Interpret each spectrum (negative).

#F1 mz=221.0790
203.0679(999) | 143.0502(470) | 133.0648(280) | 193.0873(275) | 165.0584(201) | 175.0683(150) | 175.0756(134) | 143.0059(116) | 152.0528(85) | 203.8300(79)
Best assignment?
Composition C10H14NaO4-; not identified further. This ion alone may not settle the call. RT 318 s. Energy setting: 15.
Fragment ions: 143.0502 = C10H7O- loss of H7NaO3 | 175.0756 = C9H12NaO2- loss of CH2O2 | 203.0679 = C10H12NaO3- loss of H2O

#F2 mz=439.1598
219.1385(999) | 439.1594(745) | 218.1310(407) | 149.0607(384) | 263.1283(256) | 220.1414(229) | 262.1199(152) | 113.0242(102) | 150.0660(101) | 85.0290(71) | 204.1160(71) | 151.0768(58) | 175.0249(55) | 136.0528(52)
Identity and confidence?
Ion C21H27O10-, likely [M-H]- of C21H28O10; structure open. RT 336 s. Energy setting: 15.
Candidates for C21H28O10 [M-H]-, with the chance of each: gamma-CEHC glucuronide, Cc1c(OC2OC(C(=O)O)C(O)C(O)C2O)cc2c(c1C)OC(C)(CCC(=O)O)CC2, p=44% | other, p=56%
Fragment ions: 85.0290 = C4H5O2- | 113.0242 = C5H5O3- | 149.0607 = C9H9O2- | 151.0768 = C9H11O2- | 175.0249 = C6H7O6- | 219.1385 = C14H19O2- | 263.1283 = C15H19O4- loss of C6H8O6 | 439.1594 = precursor

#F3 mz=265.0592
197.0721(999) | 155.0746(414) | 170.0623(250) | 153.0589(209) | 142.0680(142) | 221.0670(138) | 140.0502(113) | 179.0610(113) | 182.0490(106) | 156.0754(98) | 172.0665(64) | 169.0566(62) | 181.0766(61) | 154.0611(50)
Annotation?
Ion C13H10N2NaO3-, likely [M+Na-2H]- of C13H12N2O3; structure open. This ion alone may not settle the call. RT 340 s. Energy setting: 15.
Fragment ions: 140.0502 = C10H6N- loss of C3H4NNaO3 | 170.0623 = C11H8NO- loss of C2H2NNaO2 | 179.0610 = C12H7N2- loss of CH3NaO3 | 181.0766 = C12H9N2- loss of CHNaO3 | 197.0721 = C12H9N2O- loss of CHNaO2

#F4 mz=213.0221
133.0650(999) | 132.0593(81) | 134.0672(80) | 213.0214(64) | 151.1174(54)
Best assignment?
Ion C9H9O4S-, likely [M-H]- of C9H10O4S; structure open. Likely class: Organic sulfuric acids and derivatives. RT 350 s. Energy setting: 15.
Candidates for C9H10O4S [M-H]-, with the chance of each: (4-prop-1-enylphenyl) hydrogen sulfate, CC=Cc1ccc(OS(=O)(=O)O)cc1 (in silico), p=7% | (3-prop-2-enylphenyl) hydrogen sulfate, C=CCc1cccc(OS(=O)(=O)O)c1, p=4% | other, p=89%
Fragment ions: 133.0650 = C9H9O- loss of SO3 | 213.0214 = precursor

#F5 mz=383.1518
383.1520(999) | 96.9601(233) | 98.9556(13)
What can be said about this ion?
Ion C19H27O6S-, likely [M-H]- of C19H28O6S; structure open. Likely class: Steroids and steroid derivatives. RT 368 s. Energy setting: 15.
Candidates for C19H28O6S [M-H]-, with the chance of each: 3beta-sulfooxy-16alpha-hydroxy-androst-5-en-17-one, CC12CCC3C(CC=C4CC(OS(=O)(=O)O)CCC43C)C1CC(O)C2=O, p=19% | CC12CCC3C(C(O)C=C4CC(OS(=O)(=O)O)CCC43C)C1CCC2=O, p=6% | 11-ketoetiocholanolone sulfate, CC12CC(=O)C3C(CCC4CC(OS(=O)(=O)O)CCC43C)C1CCC2=O, p=5% | 19-hydroxy-17-oxoandrost-5-en-3-yl sulfuric acid, CC12CCC3C(CC=C4CC(OS(=O)(=O)O)CCC43CO)C1CCC2=O, p=4% | CC12CCC3C(CC=C4CC(O)(OS(=O)(=O)O)CCC43C)C1CCC2=O, p=4% | other, p=62%
Fragment ions: 96.9601 = HO4S- | 383.1520 = precursor

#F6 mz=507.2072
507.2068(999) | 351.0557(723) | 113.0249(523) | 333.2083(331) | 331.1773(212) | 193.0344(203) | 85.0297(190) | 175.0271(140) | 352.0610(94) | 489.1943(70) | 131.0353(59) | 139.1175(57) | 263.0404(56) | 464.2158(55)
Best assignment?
Ion C22H35O13-, likely [M-H]- of C22H36O13; structure open. RT 373 s. Energy setting: 15.
Fragment ions: 85.0297 = C4H5O2- | 113.0249 = C5H5O3- | 131.0353 = C5H7O4- | 193.0344 = C6H9O7- | 263.0404 = C9H11O9- | 331.1773 = C16H27O7- loss of C6H8O6 | 333.2083 = C20H29O4- loss of C2H6O9 | 351.0557 = C12H15O12- loss of C10H20O | 489.1943 = C22H33O12- loss of H2O | 507.2068 = precursor

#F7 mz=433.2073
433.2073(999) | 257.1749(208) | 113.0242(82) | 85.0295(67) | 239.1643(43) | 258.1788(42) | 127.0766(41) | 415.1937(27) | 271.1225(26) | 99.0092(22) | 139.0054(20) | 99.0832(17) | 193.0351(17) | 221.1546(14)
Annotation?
Ion C20H33O10-, likely [M-H]- of C20H34O10; structure open. RT 382 s. Energy setting: 15.
Fragment ions: 85.0295 = C4H5O2- | 99.0092 = C4H3O3- | 113.0242 = C5H5O3- | 127.0766 = C7H11O2- | 193.0351 = C6H9O7- | 221.1546 = C14H21O2- | 239.1643 = C14H23O3- loss of C6H10O7 | 257.1749 = C14H25O4- loss of C6H8O6 | 433.2073 = precursor

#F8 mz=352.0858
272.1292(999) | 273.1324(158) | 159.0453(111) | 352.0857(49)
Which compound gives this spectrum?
Ion C16H18NO6S-, likely [M-H]- of C16H19NO6S; structure open. RT 385 s. Energy setting: 15.
Fragment ions: 159.0453 = C10H7O2- loss of C6H11NO4S | 272.1292 = C16H18NO3- loss of SO3 | 352.0857 = precursor

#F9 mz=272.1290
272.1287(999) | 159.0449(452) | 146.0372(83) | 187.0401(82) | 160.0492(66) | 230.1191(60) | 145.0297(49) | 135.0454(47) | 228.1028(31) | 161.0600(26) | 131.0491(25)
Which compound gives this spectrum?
Composition C16H18NO3-; not identified further. RT 386 s. Energy setting: 15.
Fragment ions: 131.0491 = C9H7O- loss of C7H11NO2 | 135.0454 = C8H7O2- loss of C8H11NO | 145.0297 = C9H5O2- loss of C7H13NO | 159.0449 = C10H7O2- loss of C6H11NO | 161.0600 = C10H9O2- loss of C6H9NO | 187.0401 = C11H7O3- loss of C5H11N | 228.1028 = C14H14NO2- loss of C2H4O | 230.1191 = C14H16NO2- loss of C2H2O | 272.1287 = precursor

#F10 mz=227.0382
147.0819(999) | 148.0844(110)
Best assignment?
C10H11O4S- fits the precursor and fragments; [M-H]- of C10H12O4S. Structure not assigned. RT 386 s. Energy setting: 15.
Fragment ions: 147.0819 = C10H11O- loss of SO3

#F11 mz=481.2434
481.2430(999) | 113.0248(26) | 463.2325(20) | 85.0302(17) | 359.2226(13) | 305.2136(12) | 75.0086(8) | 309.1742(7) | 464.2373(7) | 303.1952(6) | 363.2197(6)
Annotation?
Ion C25H37O9-, likely [M-H]- of C25H38O9; structure open. RT 388 s. Energy setting: 15.
Candidates for C25H38O9 [M-H]-, with the chance of each: 11-beta-hydroxyandrosterone-3-glucuronide, CC12CC(O)C3C(CCC4CC(OC5OC(C(=O)O)C(O)C(O)C5O)CCC43C)C1CCC2=O, p=7% | CC12CCC3C(CCC4CC(OC5OC(C(=O)O)C(O)C(O)C5O)CC(O)C43C)C1CCC2=O, p=4% | other, p=89%
Fragment ions: 75.0086 = C2H3O3- | 85.0302 = C4H5O2- | 113.0248 = C5H5O3- | 303.1952 = C19H27O3- loss of C6H10O6 | 305.2136 = C19H29O3- loss of C6H8O6 | 359.2226 = C22H31O4- loss of C3H6O5 | 363.2197 = C21H31O5- loss of C4H6O4 | 463.2325 = C25H35O8- loss of H2O | 481.2430 = precursor

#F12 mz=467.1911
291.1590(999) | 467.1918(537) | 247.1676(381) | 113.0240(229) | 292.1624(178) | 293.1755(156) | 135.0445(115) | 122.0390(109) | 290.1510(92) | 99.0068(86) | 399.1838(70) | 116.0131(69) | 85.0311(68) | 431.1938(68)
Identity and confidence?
Ion C23H31O10-, likely [M-H]- of C23H32O10; structure open. RT 402 s. Energy setting: 15.
Fragment ions: 113.0240 = C5H5O3- | 135.0445 = C8H7O2- | 291.1590 = C17H23O4- loss of C6H8O6 | 293.1755 = C17H25O4- loss of C6H6O6 | 467.1918 = precursor

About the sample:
Mass spectrometer: Waters SYNAPT G2-S
